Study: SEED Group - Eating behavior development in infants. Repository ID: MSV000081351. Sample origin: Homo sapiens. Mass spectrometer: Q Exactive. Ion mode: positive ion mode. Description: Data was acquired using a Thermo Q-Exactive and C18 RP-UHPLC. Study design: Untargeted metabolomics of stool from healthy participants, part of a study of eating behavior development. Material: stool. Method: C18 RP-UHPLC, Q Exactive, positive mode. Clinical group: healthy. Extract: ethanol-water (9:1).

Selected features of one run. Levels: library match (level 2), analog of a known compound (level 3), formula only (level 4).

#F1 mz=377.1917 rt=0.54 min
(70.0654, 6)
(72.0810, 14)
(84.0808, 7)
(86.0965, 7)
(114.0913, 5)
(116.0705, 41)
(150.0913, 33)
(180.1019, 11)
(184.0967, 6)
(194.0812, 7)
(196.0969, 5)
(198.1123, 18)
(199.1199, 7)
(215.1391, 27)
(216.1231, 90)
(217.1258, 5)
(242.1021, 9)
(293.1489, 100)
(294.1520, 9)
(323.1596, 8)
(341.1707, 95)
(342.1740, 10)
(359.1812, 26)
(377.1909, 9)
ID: C16H29N2O8+; most likely C16H28N2O8 as [M+H]+. No structure assigned. (p = 0.90).
Fragment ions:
- 70.0654 = C4H8N+
- 72.0810 = C4H10N+
- 84.0808 = C5H10N+
- 86.0965 = C5H12N+
- 114.0913 = C6H12NO+
- 116.0705 = C5H10NO2+
- 150.0913 = C9H12NO+
- 180.1019 = C10H14NO2+
- 184.0967 = C9H14NO3+
- 194.0812 = C10H12NO3+
- 196.0969 = C10H14NO3+
- 198.1123 = C10H16NO3+
- 215.1391 = C10H19N2O3+
- 216.1231 = C10H18NO4+
- 242.1021 = C11H16NO5+
- 293.1489 = C15H21N2O4+ (CH8O4 lost)
- 323.1596 = C16H23N2O5+ (3 H2O lost)
- 341.1707 = C16H25N2O6+ (2 H2O lost)
- 359.1812 = C16H27N2O7+ (H2O lost)
- 377.1909 = precursor
Possible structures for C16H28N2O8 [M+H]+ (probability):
- CC(C)C(NCC(=O)C(O)C(O)C(O)CO)C(=O)N1CCCC1C(=O)O (in silico) (9%)
- CC(C)C(NCC1(O)OC(CO)C(O)C1O)C(=O)N1CCCC1C(=O)O (in silico) (5%)
- something else (86%)

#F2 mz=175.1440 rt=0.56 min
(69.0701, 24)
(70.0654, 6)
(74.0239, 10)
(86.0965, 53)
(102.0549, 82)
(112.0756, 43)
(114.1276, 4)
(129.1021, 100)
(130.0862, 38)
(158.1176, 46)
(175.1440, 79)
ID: Composition C8H19N2O2+; not identified further. (p = 1.00).
Fragment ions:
- 69.0701 = C5H9+
- 70.0654 = C4H8N+
- 74.0239 = C2H4NO2+
- 86.0965 = C5H12N+ (C3H7NO2 lost)
- 102.0549 = C4H8NO2+ (C4H11N lost)
- 112.0756 = C6H10NO+ (C2H9NO lost)
- 114.1276 = C7H16N+ (CH3NO2 lost)
- 129.1021 = C6H13N2O+ (C2H6O lost)
- 130.0862 = C6H12NO2+ (C2H7N lost)
- 158.1176 = C8H16NO2+ (NH3 lost)
- 175.1440 = precursor

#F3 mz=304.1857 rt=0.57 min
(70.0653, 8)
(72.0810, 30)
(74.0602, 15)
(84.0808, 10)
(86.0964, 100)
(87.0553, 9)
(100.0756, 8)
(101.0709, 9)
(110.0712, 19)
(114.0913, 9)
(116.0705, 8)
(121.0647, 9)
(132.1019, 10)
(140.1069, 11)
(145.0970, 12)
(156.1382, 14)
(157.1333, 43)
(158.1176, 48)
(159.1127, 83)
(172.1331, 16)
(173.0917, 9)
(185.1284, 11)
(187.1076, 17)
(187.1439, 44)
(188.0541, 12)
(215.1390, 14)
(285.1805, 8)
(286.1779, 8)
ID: C13H26N3O5+; most likely C13H25N3O5 as [M+H]+. No structure assigned. (p = 0.97).
Fragment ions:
- 70.0653 = C4H8N+
- 72.0810 = C4H10N+
- 74.0602 = C3H8NO+
- 84.0808 = C5H10N+
- 86.0964 = C5H12N+
- 87.0553 = C3H7N2O+
- 100.0756 = C5H10NO+
- 101.0709 = C4H9N2O+
- 110.0712 = C5H8N3+
- 114.0913 = C6H12NO+
- 116.0705 = C5H10NO2+
- 121.0647 = C8H9O+
- 132.1019 = C6H14NO2+
- 140.1069 = C8H14NO+
- 145.0970 = C6H13N2O2+
- 156.1382 = C9H18NO+
- 157.1333 = C8H17N2O+
- 158.1176 = C8H16NO2+
- 159.1127 = C7H15N2O2+
- 172.1331 = C9H18NO2+
- 173.0917 = C7H13N2O3+
- 185.1284 = C9H17N2O2+
- 187.1076 = C8H15N2O3+
- 187.1439 = C9H19N2O2+
- 215.1390 = C10H19N2O3+ (C3H7NO2 lost)

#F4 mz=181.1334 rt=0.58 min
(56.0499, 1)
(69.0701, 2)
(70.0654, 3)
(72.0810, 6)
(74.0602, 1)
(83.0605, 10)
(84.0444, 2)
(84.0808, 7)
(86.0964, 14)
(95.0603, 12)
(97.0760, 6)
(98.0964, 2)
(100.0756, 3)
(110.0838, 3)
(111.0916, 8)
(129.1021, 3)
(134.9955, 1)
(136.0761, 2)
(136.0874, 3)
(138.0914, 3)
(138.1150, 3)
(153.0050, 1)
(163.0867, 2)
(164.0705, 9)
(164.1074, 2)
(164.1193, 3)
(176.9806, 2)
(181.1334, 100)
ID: Composition C10H17N2O+; not identified further. (p = 1.00).
Fragment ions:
- 56.0499 = C3H6N+
- 69.0701 = C5H9+
- 70.0654 = C4H8N+
- 72.0810 = C4H10N+
- 74.0602 = C3H8NO+
- 83.0605 = C4H7N2+ (C6H10O lost)
- 84.0444 = C4H6NO+ (C6H11N lost)
- 84.0808 = C5H10N+ (C5H7NO lost)
- 86.0964 = C5H12N+ (C5H5NO lost)
- 95.0603 = C5H7N2+ (C5H10O lost)
- 97.0760 = C5H9N2+ (C5H8O lost)
- 98.0964 = C6H12N+ (C4H5NO lost)
- 100.0756 = C5H10NO+ (C5H7N lost)
- 111.0916 = C6H11N2+ (C4H6O lost)
- 129.1021 = C6H13N2O+ (C4H4 lost)
- 136.0761 = C8H10NO+ (C2H7N lost)
- 136.0874 = C9H12O+•
- 138.0914 = C8H12NO+ (C2H5N lost)
- 164.1074 = C10H14NO+ (NH3 lost)
- 181.1334 = precursor
Possible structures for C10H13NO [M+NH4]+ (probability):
- Methcathinone, CNC(C)C(=O)c1ccccc1 (18%)
- something else (82%)

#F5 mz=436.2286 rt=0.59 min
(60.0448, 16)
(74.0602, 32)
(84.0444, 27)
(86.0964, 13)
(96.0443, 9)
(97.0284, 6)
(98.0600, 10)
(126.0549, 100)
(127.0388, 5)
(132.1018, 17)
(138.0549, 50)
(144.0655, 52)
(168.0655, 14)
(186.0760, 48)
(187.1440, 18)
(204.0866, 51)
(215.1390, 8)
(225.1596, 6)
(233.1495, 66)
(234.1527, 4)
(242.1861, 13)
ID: C18H34N3O9+; most likely C18H33N3O9 as [M+H]+. No structure assigned. (p = 1.00).
Fragment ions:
- 60.0448 = C2H6NO+
- 74.0602 = C3H8NO+
- 84.0444 = C4H6NO+
- 86.0964 = C5H12N+
- 96.0443 = C5H6NO+
- 97.0284 = C5H5O2+
- 98.0600 = C5H8NO+
- 126.0549 = C6H8NO2+
- 127.0388 = C6H7O3+
- 132.1018 = C6H14NO2+
- 138.0549 = C7H8NO2+
- 144.0655 = C6H10NO3+
- 168.0655 = C8H10NO3+
- 186.0760 = C8H12NO4+
- 187.1440 = C9H19N2O2+
- 204.0866 = C8H14NO5+
- 215.1390 = C10H19N2O3+
- 225.1596 = C12H21N2O2+
- 233.1495 = C10H21N2O4+
- 242.1861 = C12H24N3O2+
Possible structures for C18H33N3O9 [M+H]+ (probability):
- CC(=O)NC1C(OC(C)C(N)C(=O)NC(CC(C)C)C(=O)O)OC(CO)C(O)C1O (in silico) (10%)
- CCC(C)C(NC(=O)C(N)C(C)OC1OC(CO)C(O)C(O)C1NC(C)=O)C(=O)O (in silico) (6%)
- something else (84%)

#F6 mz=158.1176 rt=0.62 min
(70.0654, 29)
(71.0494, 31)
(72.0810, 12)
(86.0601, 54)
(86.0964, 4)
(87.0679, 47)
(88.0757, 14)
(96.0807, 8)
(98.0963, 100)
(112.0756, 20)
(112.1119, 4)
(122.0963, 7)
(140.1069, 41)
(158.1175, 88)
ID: Composition C8H16NO2+; not identified further. (p = 0.99).
Fragment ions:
- 70.0654 = C4H8N+ (C4H8O2 lost)
- 71.0494 = C4H7O+ (C4H9NO lost)
- 72.0810 = C4H10N+ (C4H6O2 lost)
- 86.0601 = C4H8NO+ (C4H8O lost)
- 86.0964 = C5H12N+ (C3H4O2 lost)
- 88.0757 = C4H10NO+ (C4H6O lost)
- 96.0807 = C6H10N+ (C2H6O2 lost)
- 98.0963 = C6H12N+ (C2H4O2 lost)
- 112.0756 = C6H10NO+ (C2H6O lost)
- 112.1119 = C7H14N+ (CH2O2 lost)
- 122.0963 = C8H12N+ (2 H2O lost)
- 140.1069 = C8H14NO+ (H2O lost)
- 158.1175 = precursor

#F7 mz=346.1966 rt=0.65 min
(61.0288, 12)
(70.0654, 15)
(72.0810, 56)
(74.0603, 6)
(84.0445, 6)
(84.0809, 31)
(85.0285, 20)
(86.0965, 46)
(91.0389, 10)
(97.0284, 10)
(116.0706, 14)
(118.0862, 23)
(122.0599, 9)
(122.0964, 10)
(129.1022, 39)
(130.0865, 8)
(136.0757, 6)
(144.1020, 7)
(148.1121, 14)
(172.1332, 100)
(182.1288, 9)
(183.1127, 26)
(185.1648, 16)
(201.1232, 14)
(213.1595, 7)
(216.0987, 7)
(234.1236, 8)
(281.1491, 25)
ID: C15H28N3O6+; most likely C15H27N3O6 as [M+H]+. No structure assigned. (p = 0.98).
Fragment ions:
- 61.0288 = C2H5O2+
- 70.0654 = C4H8N+
- 72.0810 = C4H10N+
- 74.0603 = C3H8NO+
- 84.0445 = C4H6NO+
- 84.0809 = C5H10N+
- 85.0285 = C4H5O2+
- 86.0965 = C5H12N+
- 91.0389 = C3H7O3+
- 97.0284 = C5H5O2+
- 116.0706 = C5H10NO2+
- 118.0862 = C5H12NO2+
- 122.0599 = C7H8NO+
- 122.0964 = C8H12N+
- 129.1022 = C6H13N2O+
- 130.0865 = C6H12NO2+
- 136.0757 = C8H10NO+
- 144.1020 = C7H14NO2+
- 148.1121 = C10H14N+
- 172.1332 = C9H18NO2+
- 182.1288 = C9H16N3O+
- 183.1127 = C9H15N2O2+
- 185.1648 = C10H21N2O+
- 201.1232 = C9H17N2O3+
- 213.1595 = C11H21N2O2+
- 216.0987 = C8H14N3O4+
- 234.1236 = C12H16N3O2+
- 281.1491 = C14H21N2O4+ (CH7NO2 lost)

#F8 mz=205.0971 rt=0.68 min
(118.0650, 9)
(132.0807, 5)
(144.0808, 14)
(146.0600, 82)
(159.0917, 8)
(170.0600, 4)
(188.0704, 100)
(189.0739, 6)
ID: Neutral formula C11H12N2O2 ([M+H]+); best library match Tryptophan, SMILES NC(Cc1c[nH]c2ccccc12)C(=O)O. The spectrum does not separate it from O=C(O)CNCc1c[nH]c2ccccc12.
Fragment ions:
- 118.0650 = C8H8N+ (C3H5NO2 lost)
- 132.0807 = C9H10N+ (C2H3NO2 lost)
- 144.0808 = C10H10N+ (CH3NO2 lost)
- 146.0600 = C9H8NO+ (C2H5NO lost)
- 159.0917 = C10H11N2+ (CH2O2 lost)
- 170.0600 = C11H8NO+ (H2O + NH3 lost)
- 188.0704 = C11H10NO2+ (NH3 lost)
